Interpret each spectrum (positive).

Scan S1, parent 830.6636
95.086/6 C7H11+|184.073/100 C5H15NO4P+|185.077/11|689.644/46 C45H85O4+ loss of C2H8NO4P
Best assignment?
Ion formula C47H93NO8P+; adduct and structure open. Likely class: Glycerophospholipids. Retention time: 66.3 min.

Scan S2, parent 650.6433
95.086/21 C7H11+|264.269/16 C18H34N+|265.271/15|266.285/59 C18H36N+|282.279/14 C18H36NO+|284.295/96 C18H38NO+|300.290/13 C18H38NO2+|614.624/18 C42H80NO+ loss of 2 H2O|632.633/100 C42H82NO2+ loss of H2O|650.640/21 C42H84NO3+ (precursor)
What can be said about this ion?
Ion formula C42H84NO3+; adduct and structure open. Likely class: Sphingolipids. Retention time: 60.7 min.

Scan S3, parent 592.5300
340.394/18 C23H50N+|366.373/22 C24H48NO+|396.384/100 C25H50NO2+ loss of C12H20O2|518.456/5 C33H60NO3+ loss of C4H10O|535.464/8|536.467/14 C33H62NO4+ loss of C4H8|592.532/30 C37H70NO4+ (precursor)
What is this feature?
Tentative composition C37H70NO4+. Retention time: 62.4 min.

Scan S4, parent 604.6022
95.086/13 C7H11+|97.101/7 C7H13+|109.101/10 C8H13+|123.117/4 C9H15+|256.263/4|266.284/22 C18H36N+|284.295/29 C18H38NO+|338.342/3 C22H44NO+|586.591/19 C40H76NO+ loss of H2O|604.594/100
Annotation?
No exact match. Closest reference: Cer 40:1;O2 ([M+H]+ 622.6133), shifted by -18.0106 (-H2O). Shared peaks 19, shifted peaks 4. Ion formula C40H78NO2+. Probably water lost: an anhydro form, or an in-source dehydration ion of the same compound; the site is not known. Treat the relationship as a lead only. Retention time: 63.1 min.

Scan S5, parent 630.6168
252.268/14 C17H34N+|253.272/8|264.269/100 C18H34N+|265.272/71|282.279/24 C18H36NO+|283.282/15|613.611/5
What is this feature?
Ion formula C42H80NO2+; adduct and structure open. Likely class: Sphingolipids. Retention time: 64.2 min.

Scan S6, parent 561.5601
95.086/80 C7H11+|97.101/51 C7H13+|109.101/100 C8H13+|111.117/38 C8H15+|113.060/18 C6H9O2+|121.101/18 C9H13+|123.117/97 C9H15+|137.132/65 C10H17+|151.148/34 C11H19+|165.164/19 C12H21+
Which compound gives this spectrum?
Tentative composition C38H73O2+. Retention time: 63.6 min.

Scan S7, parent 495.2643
327.079/71 C18H16O4P+ loss of C12H24|328.082/7|383.141/100 C22H24O4P+ loss of C8H16|384.145/11|439.204/66 C26H32O4P+ loss of C4H8|440.208/10|495.266/16 C30H40O4P+ (precursor)
Annotation?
Ion formula C30H40O4P+; adduct and structure open. Likely class: Organic phosphoric acids and derivatives. Retention time: 59.4 min.

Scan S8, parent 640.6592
296.331/29 C20H42N+|352.393/32 C24H50N+|440.446/23 C28H58NO2+|510.524/22 C33H68NO2+ loss of C8H18O|524.539/23 C34H70NO2+ loss of C7H16O|538.555/20 C35H72NO2+ loss of C6H14O|566.586/21 C37H76NO2+ loss of C4H10O|580.602/21 C38H78NO2+ loss of C3H8O|622.651/27 C41H84NO2+ loss of H2O|640.660/100 C41H86NO3+ (precursor)
Identity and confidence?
Level 4: C41H85NO3 | [M+H]+. Retention time: 63.0 min.

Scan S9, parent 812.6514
95.085/4 C7H11+|97.101/4 C7H13+|184.073/69 C5H15NO4P+|207.998/22|292.300/9 C20H38N+|349.346/5 C24H45O+|390.276/18|421.367/5 C27H49O3+|423.383/100 C27H51O3+|605.548/6 C39H73O4+
What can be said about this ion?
Ion formula C47H91NO7P+; adduct and structure open. Likely class: Glycerophospholipids. Retention time: 65.4 min.

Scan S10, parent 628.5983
252.268/12 C17H34N+|262.253/23 C18H32N+|264.268/100 C18H34N+|280.263/5 C18H34NO+|282.279/21 C18H36NO+
Annotation?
Ion formula C42H78NO2+; adduct and structure open. Likely class: Sphingolipids. Retention time: 62.7 min.

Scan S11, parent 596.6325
268.300/10 C18H38N+|272.295/1 C17H38NO+|296.331/10 C20H42N+|300.326/1 C19H42NO+|326.342/1 C21H44NO+|340.358/9 C22H46NO+|368.389/9 C24H50NO+|560.613/3 C39H78N+ loss of 2 H2O|578.623/20 C39H80NO+ loss of H2O|596.634/100 C39H82NO2+ (precursor)
Which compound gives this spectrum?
C39H82NO2+; most likely C39H81NO2 as [M+H]+. No structure assigned. Retention time: 60.1 min.

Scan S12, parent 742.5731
95.086/18 C7H11+|184.073/62 C5H15NO4P+|339.289/63 C21H39O3+|353.305/91 C22H41O3+|364.261/19 C18H39NO4P+|365.305/83 C23H41O3+|371.408/18|378.277/13|379.321/100 C24H43O3+|390.277/13
Which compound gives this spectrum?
Ion formula C42H81NO7P+; adduct and structure open. Likely class: Glycerophospholipids. Retention time: 60.4 min.

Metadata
Sample origin: Homo sapiens
MS platform: LTQ Orbitrap Velos
Treatment: icMERS-CoV infection
Material: primary human airway epithelial cells
Method: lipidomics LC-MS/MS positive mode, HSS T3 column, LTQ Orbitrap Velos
Time: 36 h
Dataset: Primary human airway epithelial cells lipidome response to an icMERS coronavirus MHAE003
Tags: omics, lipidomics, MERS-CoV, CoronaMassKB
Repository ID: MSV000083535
